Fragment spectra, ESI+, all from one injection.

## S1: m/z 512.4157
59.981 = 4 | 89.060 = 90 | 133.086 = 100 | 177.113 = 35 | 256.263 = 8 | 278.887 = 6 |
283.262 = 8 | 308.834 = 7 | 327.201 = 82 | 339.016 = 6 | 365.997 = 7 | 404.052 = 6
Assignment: Likely formula C26H54O8 ([M+NH4]+, ion C26H58NO8+).
Fragment ions: 89.060 = C4H9O2+ | 133.086 = C6H13O3+ | 177.113 = C8H17O4+ | 256.263 = C16H34NO+ | 327.201 = C14H31O8+ loss of C12H27N
Structure candidates for C26H54O8 [M+NH4]+, most likely first: Dodecylheptaglycol, CCCCCCCCCCCCOCCOCCOCCOCCOCCOCCOCCO: 30% | CCCCCCCCCCC(C)OCCOCCOCCOCCOCCOCCOCCO (in silico): 5% | not listed: 65%

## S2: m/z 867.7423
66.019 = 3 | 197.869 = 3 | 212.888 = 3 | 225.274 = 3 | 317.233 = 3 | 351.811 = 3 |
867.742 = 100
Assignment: No confident match or formula.

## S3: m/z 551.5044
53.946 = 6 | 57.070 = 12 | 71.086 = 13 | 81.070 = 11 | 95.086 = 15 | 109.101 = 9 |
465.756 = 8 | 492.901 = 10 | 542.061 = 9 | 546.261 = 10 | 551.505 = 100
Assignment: Ion formula C35H67O4+; adduct and structure open.
Fragment ions: 57.070 = C4H9+ | 71.086 = C5H11+ | 81.070 = C6H9+ | 95.086 = C7H11+ | 109.101 = C8H13+ | 551.505 = C35H67O4+ precursor

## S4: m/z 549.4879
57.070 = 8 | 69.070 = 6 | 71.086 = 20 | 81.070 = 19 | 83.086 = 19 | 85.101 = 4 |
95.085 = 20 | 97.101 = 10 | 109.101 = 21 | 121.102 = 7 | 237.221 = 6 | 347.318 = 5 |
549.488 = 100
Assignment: Ion formula C35H65O4+; adduct and structure open.
Fragment ions: 57.070 = C4H9+ | 69.070 = C5H9+ | 71.086 = C5H11+ | 81.070 = C6H9+ | 83.086 = C6H11+ | 85.101 = C6H13+ | 95.085 = C7H11+ | 97.101 = C7H13+ | 109.101 = C8H13+ | 121.102 = C9H13+ | 237.221 = C16H29O+ | 549.488 = C35H65O4+ precursor

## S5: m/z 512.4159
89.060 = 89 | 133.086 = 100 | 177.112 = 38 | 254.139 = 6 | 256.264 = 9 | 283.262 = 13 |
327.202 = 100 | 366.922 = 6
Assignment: Likely formula C26H54O8 ([M+NH4]+, ion C26H58NO8+). Likely class: Organooxygen compounds.
Fragment ions: 89.060 = C4H9O2+ | 133.086 = C6H13O3+ | 177.112 = C8H17O4+ | 256.264 = C16H34NO+ | 327.202 = C14H31O8+ loss of C12H27N
Structure candidates for C26H54O8 [M+NH4]+, most likely first: Dodecylheptaglycol, CCCCCCCCCCCCOCCOCCOCCOCCOCCOCCOCCO: 30% | CCCCCCCCCCC(C)OCCOCCOCCOCCOCCOCCOCCO (in silico): 5% | not listed: 65%

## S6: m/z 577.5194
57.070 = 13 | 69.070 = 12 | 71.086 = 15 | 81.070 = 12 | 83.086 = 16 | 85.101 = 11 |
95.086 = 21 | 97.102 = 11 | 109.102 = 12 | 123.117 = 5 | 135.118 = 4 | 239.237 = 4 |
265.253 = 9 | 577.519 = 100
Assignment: Ion formula C37H69O4+; adduct and structure open.
Fragment ions: 57.070 = C4H9+ | 69.070 = C5H9+ | 71.086 = C5H11+ | 81.070 = C6H9+ | 83.086 = C6H11+ | 85.101 = C6H13+ | 95.086 = C7H11+ | 97.102 = C7H13+ | 109.102 = C8H13+ | 123.117 = C9H15+ | 135.118 = C10H15+ | 239.237 = C16H31O+ | 265.253 = C18H33O+ | 577.519 = C37H69O4+ precursor

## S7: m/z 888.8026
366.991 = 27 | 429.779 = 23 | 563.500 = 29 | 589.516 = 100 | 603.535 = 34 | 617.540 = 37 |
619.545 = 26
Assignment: The ion is best explained as C56H106NO6+.
Fragment ions: 603.535 = C39H71O4+ | 617.540 = C39H71NO4+•

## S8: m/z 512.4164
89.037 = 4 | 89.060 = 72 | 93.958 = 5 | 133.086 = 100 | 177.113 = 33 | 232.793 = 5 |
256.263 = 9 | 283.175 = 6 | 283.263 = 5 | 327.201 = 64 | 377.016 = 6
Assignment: Likely formula C26H54O8 ([M+NH4]+, ion C26H58NO8+).
Fragment ions: 89.060 = C4H9O2+ | 133.086 = C6H13O3+ | 177.113 = C8H17O4+ | 256.263 = C16H34NO+ | 283.175 = C12H27O7+ | 327.201 = C14H31O8+ loss of C12H27N
Structure candidates for C26H54O8 [M+NH4]+, most likely first: Dodecylheptaglycol, CCCCCCCCCCCCOCCOCCOCCOCCOCCOCCOCCO: 30% | CCCCCCCCCCC(C)OCCOCCOCCOCCOCCOCCOCCO (in silico): 5% | not listed: 65%

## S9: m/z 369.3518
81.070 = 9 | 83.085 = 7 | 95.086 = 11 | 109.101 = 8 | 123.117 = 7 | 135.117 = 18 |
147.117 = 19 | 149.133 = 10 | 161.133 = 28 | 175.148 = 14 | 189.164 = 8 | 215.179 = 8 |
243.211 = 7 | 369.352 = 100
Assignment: Ion formula C27H45+; adduct and structure open.
Fragment ions: 81.070 = C6H9+ | 83.085 = C6H11+ | 95.086 = C7H11+ | 109.101 = C8H13+ | 123.117 = C9H15+ | 135.117 = C10H15+ | 147.117 = C11H15+ | 149.133 = C11H17+ | 161.133 = C12H17+ | 175.148 = C13H19+ loss of C14H26 | 189.164 = C14H21+ loss of C13H24 | 215.179 = C16H23+ loss of C11H22 | 243.211 = C18H27+ loss of C9H18 | 369.352 = C27H45+ precursor

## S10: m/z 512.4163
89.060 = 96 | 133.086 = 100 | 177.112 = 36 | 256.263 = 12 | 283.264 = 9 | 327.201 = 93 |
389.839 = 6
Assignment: Likely formula C26H54O8 ([M+NH4]+, ion C26H58NO8+). Likely class: Organooxygen compounds.
Fragment ions: 89.060 = C4H9O2+ | 133.086 = C6H13O3+ | 177.112 = C8H17O4+ | 256.263 = C16H34NO+ | 327.201 = C14H31O8+ loss of C12H27N
Structure candidates for C26H54O8 [M+NH4]+, most likely first: Dodecylheptaglycol, CCCCCCCCCCCCOCCOCCOCCOCCOCCOCCOCCO: 30% | CCCCCCCCCCC(C)OCCOCCOCCOCCOCCOCCOCCO (in silico): 5% | not listed: 65%

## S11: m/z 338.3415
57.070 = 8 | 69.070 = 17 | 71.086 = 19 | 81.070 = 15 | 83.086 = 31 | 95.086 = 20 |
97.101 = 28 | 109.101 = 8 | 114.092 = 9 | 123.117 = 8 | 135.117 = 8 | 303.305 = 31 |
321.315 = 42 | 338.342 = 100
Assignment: Likely formula C22H43NO ([M+H]+, ion C22H44NO+).
Fragment ions: 57.070 = C4H9+ | 69.070 = C5H9+ | 71.086 = C5H11+ | 81.070 = C6H9+ | 83.086 = C6H11+ | 95.086 = C7H11+ | 97.101 = C7H13+ | 109.101 = C8H13+ | 114.092 = C6H12NO+ | 123.117 = C9H15+ | 135.117 = C10H15+ | 303.305 = C22H39+ loss of H2O + NH3 | 321.315 = C22H41O+ loss of NH3 | 338.342 = C22H44NO+ precursor

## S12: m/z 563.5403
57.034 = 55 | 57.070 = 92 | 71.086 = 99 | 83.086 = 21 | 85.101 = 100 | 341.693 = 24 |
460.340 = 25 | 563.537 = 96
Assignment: Formula only (level 4): ion C37H71O3+; adduct uncertain.
Fragment ions: 57.034 = C3H5O+ | 57.070 = C4H9+ | 71.086 = C5H11+ | 83.086 = C6H11+ | 85.101 = C6H13+ | 563.537 = C37H71O3+ precursor

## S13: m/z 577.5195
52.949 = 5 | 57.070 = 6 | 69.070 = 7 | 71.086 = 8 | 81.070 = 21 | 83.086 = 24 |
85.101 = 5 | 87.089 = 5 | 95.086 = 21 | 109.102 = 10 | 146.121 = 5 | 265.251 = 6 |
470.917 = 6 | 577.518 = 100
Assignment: Tentative composition C37H69O4+.
Fragment ions: 57.070 = C4H9+ | 69.070 = C5H9+ | 71.086 = C5H11+ | 81.070 = C6H9+ | 83.086 = C6H11+ | 85.101 = C6H13+ | 95.086 = C7H11+ | 109.102 = C8H13+ | 577.518 = C37H69O4+ precursor

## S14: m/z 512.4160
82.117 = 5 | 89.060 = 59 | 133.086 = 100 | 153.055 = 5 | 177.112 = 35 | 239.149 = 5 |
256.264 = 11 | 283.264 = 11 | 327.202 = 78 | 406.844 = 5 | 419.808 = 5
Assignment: Likely formula C26H54O8 ([M+NH4]+, ion C26H58NO8+).
Fragment ions: 89.060 = C4H9O2+ | 133.086 = C6H13O3+ | 153.055 = C8H9O3+ | 177.112 = C8H17O4+ | 239.149 = C10H23O6+ | 256.264 = C16H34NO+ | 327.202 = C14H31O8+ loss of C12H27N
Structure candidates for C26H54O8 [M+NH4]+, most likely first: Dodecylheptaglycol, CCCCCCCCCCCCOCCOCCOCCOCCOCCOCCOCCO: 30% | CCCCCCCCCCC(C)OCCOCCOCCOCCOCCOCCOCCO (in silico): 5% | not listed: 65%

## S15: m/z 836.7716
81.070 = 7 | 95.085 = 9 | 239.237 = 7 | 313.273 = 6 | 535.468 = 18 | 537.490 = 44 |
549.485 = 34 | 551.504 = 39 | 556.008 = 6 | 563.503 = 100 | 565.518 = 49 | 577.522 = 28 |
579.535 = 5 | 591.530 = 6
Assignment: [M+NH4]+ of TG 49:1, C52H98O6 (rule-based lipid annotation).
Fragment ions: 81.070 = C6H9+ | 95.085 = C7H11+ | 239.237 = C16H31O+ | 313.273 = C19H37O3+ | 537.490 = C34H65O4+ | 551.504 = C35H67O4+ | 563.503 = C36H67O4+ | 565.518 = C36H69O4+ | 577.522 = C37H69O4+ | 579.535 = C37H71O4+

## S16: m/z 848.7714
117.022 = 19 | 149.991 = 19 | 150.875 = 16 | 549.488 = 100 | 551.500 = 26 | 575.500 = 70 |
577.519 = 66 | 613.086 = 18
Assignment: [M+NH4]+ of TG 50:2, C53H98O6 (rule-based lipid annotation).
Fragment ions: 549.488 = C35H65O4+ | 577.519 = C37H69O4+

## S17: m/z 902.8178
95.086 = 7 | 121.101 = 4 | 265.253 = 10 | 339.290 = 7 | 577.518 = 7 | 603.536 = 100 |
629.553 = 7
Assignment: [M+NH4]+ of TG 54:3, C57H104O6 (rule-based lipid annotation).
Fragment ions: 95.086 = C7H11+ | 121.101 = C9H13+ | 265.253 = C18H33O+ | 339.290 = C21H39O3+ | 577.518 = C37H69O4+ | 603.536 = C39H71O4+ | 629.553 = C41H73O4+

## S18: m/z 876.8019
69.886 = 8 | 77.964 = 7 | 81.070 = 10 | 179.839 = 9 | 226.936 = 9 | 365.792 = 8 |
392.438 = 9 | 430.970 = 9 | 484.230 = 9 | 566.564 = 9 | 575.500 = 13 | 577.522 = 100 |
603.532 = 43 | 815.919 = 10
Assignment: [M+NH4]+ of TG 52:2, C55H102O6 (rule-based lipid annotation). Sum composition; the individual chains are not resolved.
Fragment ions: 81.070 = C6H9+

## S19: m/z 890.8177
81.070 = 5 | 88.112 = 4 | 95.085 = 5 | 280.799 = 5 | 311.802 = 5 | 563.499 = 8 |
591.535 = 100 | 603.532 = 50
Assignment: Lipid: TG 53:2 (C56H104O6, [M+NH4]+).
Fragment ions: 81.070 = C6H9+ | 88.112 = C5H14N+ | 95.085 = C7H11+ | 591.535 = C38H71O4+

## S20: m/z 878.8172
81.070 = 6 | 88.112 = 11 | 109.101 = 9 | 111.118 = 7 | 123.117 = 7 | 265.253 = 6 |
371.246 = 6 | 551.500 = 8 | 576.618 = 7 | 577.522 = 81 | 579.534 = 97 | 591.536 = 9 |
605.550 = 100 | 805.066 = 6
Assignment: Ion formula C55H108NO6+; adduct and structure open. Likely class: Glycerolipids.
Fragment ions: 81.070 = C6H9+ | 109.101 = C8H13+ | 111.118 = C8H15+ | 123.117 = C9H15+ | 265.253 = C18H33O+ | 577.522 = C37H69O4+ | 579.534 = C37H71O4+ | 591.536 = C38H71O4+ | 605.550 = C39H73O4+

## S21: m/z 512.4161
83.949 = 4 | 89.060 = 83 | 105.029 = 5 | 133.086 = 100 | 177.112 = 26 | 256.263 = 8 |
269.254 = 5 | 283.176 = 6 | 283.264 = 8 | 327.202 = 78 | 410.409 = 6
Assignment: Likely formula C26H54O8 ([M+NH4]+, ion C26H58NO8+).
Fragment ions: 89.060 = C4H9O2+ | 133.086 = C6H13O3+ | 177.112 = C8H17O4+ | 256.263 = C16H34NO+ | 283.176 = C12H27O7+ | 327.202 = C14H31O8+ loss of C12H27N
Structure candidates for C26H54O8 [M+NH4]+, most likely first: Dodecylheptaglycol, CCCCCCCCCCCCOCCOCCOCCOCCOCCOCCOCCO: 30% | CCCCCCCCCCC(C)OCCOCCOCCOCCOCCOCCOCCO (in silico): 5% | not listed: 65%

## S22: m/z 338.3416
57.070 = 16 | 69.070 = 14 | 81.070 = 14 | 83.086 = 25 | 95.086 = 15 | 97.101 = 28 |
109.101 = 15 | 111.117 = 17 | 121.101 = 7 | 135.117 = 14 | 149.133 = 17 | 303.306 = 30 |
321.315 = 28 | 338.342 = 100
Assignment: Likely formula C22H43NO ([M+H]+, ion C22H44NO+).
Fragment ions: 57.070 = C4H9+ | 69.070 = C5H9+ | 81.070 = C6H9+ | 83.086 = C6H11+ | 95.086 = C7H11+ | 97.101 = C7H13+ | 109.101 = C8H13+ | 111.117 = C8H15+ | 121.101 = C9H13+ | 135.117 = C10H15+ | 149.133 = C11H17+ loss of C11H27NO | 303.306 = C22H39+ loss of H2O + NH3 | 321.315 = C22H41O+ loss of NH3 | 338.342 = C22H44NO+ precursor

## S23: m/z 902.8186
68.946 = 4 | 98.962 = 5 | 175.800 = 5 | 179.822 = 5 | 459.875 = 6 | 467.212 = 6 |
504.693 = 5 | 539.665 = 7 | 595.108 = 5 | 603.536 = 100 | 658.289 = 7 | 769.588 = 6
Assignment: Level 3: TG 54:3 | C57H104O6 | [M+NH4]+.
Fragment ions: 603.536 = C39H71O4+

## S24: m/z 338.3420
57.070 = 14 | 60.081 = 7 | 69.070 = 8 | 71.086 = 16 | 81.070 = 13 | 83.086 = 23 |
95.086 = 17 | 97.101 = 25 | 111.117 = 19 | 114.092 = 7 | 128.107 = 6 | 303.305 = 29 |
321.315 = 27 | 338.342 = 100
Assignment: [M+H]+ of FA 22:1 amide, C22H43NO; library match, given at the level the spectrum supports.
Fragment ions: 57.070 = C4H9+ | 69.070 = C5H9+ | 71.086 = C5H11+ | 81.070 = C6H9+ | 83.086 = C6H11+ | 95.086 = C7H11+ | 97.101 = C7H13+ | 111.117 = C8H15+ | 114.092 = C6H12NO+ | 128.107 = C7H14NO+ | 303.305 = C22H39+ loss of H2O + NH3 | 321.315 = C22H41O+ loss of NH3 | 338.342 = C22H44NO+ precursor

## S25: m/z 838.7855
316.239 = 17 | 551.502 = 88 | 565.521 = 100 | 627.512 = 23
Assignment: Likely formula C52H100O6 ([M+NH4]+, ion C52H104NO6+). Likely class: Glycerolipids.
Fragment ions: 316.239 = C21H32O2+• | 551.502 = C35H67O4+ | 565.521 = C36H69O4+

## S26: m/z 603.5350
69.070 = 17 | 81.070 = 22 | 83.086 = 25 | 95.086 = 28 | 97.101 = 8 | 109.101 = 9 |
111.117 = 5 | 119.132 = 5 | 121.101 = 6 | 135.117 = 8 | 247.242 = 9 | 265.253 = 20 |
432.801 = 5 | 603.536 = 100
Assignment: Ion formula C39H71O4+; adduct and structure open. Likely class: Glycerolipids.
Fragment ions: 69.070 = C5H9+ | 81.070 = C6H9+ | 83.086 = C6H11+ | 95.086 = C7H11+ | 97.101 = C7H13+ | 109.101 = C8H13+ | 111.117 = C8H15+ | 121.101 = C9H13+ | 135.117 = C10H15+ | 247.242 = C18H31+ | 265.253 = C18H33O+ | 603.536 = C39H71O4+ precursor

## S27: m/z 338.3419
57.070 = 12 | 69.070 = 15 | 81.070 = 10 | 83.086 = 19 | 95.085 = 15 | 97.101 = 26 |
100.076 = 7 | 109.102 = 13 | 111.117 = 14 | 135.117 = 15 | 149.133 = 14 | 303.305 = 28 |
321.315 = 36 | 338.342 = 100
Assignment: C22H43NO, seen as [M+H]+: FA 22:1 amide.
Fragment ions: 57.070 = C4H9+ | 69.070 = C5H9+ | 81.070 = C6H9+ | 83.086 = C6H11+ | 95.085 = C7H11+ | 97.101 = C7H13+ | 100.076 = C5H10NO+ | 109.102 = C8H13+ | 111.117 = C8H15+ | 135.117 = C10H15+ | 149.133 = C11H17+ loss of C11H27NO | 303.305 = C22H39+ loss of H2O + NH3 | 321.315 = C22H41O+ loss of NH3 | 338.342 = C22H44NO+ precursor

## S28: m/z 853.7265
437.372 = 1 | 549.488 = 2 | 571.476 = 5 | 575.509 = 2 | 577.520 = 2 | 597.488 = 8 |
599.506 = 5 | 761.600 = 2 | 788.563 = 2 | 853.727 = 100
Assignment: Likely formula C53H98O6 ([M+Na]+, ion C53H98NaO6+).
Fragment ions: 577.520 = C37H69O4+ | 597.488 = C37H66NaO4+ | 599.506 = C39H67O4+ | 853.727 = C53H98NaO6+ precursor

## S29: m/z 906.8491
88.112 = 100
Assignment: Ion formula C57H112NO6+; adduct and structure open.

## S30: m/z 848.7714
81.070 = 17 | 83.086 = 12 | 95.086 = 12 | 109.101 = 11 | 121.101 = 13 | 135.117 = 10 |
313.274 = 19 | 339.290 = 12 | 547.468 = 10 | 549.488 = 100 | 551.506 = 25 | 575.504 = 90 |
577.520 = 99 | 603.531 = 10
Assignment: Lipid: TG 50:2 (C53H98O6, [M+NH4]+). Only the total of carbons and double bonds is known.
Fragment ions: 81.070 = C6H9+ | 83.086 = C6H11+ | 95.086 = C7H11+ | 109.101 = C8H13+ | 121.101 = C9H13+ | 135.117 = C10H15+ | 313.274 = C19H37O3+ | 339.290 = C21H39O3+ | 549.488 = C35H65O4+ | 551.506 = C35H67O4+ | 575.504 = C37H67O4+ | 577.520 = C37H69O4+

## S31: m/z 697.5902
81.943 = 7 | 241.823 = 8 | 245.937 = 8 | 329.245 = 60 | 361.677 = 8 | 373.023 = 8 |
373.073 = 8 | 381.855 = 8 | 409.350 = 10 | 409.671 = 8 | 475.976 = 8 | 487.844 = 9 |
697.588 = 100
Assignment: Unassigned.

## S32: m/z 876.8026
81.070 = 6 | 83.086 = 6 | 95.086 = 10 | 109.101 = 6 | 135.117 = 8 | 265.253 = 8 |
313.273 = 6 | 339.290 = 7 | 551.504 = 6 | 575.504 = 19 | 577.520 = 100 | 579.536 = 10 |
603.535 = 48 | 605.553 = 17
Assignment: triacylglycerol; TG 52:2; C55H102O6; [M+NH4]+.
Fragment ions: 81.070 = C6H9+ | 83.086 = C6H11+ | 95.086 = C7H11+ | 109.101 = C8H13+ | 135.117 = C10H15+ | 265.253 = C18H33O+ | 313.273 = C19H37O3+ | 339.290 = C21H39O3+ | 551.504 = C35H67O4+ | 575.504 = C37H67O4+ | 577.520 = C37H69O4+ | 579.536 = C37H71O4+ | 603.535 = C39H71O4+ | 605.553 = C39H73O4+

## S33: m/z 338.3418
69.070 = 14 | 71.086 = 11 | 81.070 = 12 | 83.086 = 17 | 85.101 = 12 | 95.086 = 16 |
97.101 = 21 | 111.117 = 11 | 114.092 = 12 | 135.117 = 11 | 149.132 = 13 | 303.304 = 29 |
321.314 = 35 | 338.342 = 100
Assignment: [M+H]+ of FA 22:1 amide, C22H43NO; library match, given at the level the spectrum supports.
Fragment ions: 69.070 = C5H9+ | 71.086 = C5H11+ | 81.070 = C6H9+ | 83.086 = C6H11+ | 85.101 = C6H13+ | 95.086 = C7H11+ | 97.101 = C7H13+ | 111.117 = C8H15+ | 114.092 = C6H12NO+ | 135.117 = C10H15+ | 149.132 = C11H17+ loss of C11H27NO | 303.304 = C22H39+ loss of H2O + NH3 | 338.342 = C22H44NO+ precursor

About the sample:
Organism or sample type: Homo sapiens
Mass spectrometer: Thermo Q Exactive Orbitrap
Preparation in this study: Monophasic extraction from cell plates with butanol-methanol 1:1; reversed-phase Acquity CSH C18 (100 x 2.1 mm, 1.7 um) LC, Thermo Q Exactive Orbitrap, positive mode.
Genotype: THEM6 knockout 1 (CRISPR)
Strain: 22Rv1
Material: prostate cancer cells
Extract: butanol-methanol 1:1
Run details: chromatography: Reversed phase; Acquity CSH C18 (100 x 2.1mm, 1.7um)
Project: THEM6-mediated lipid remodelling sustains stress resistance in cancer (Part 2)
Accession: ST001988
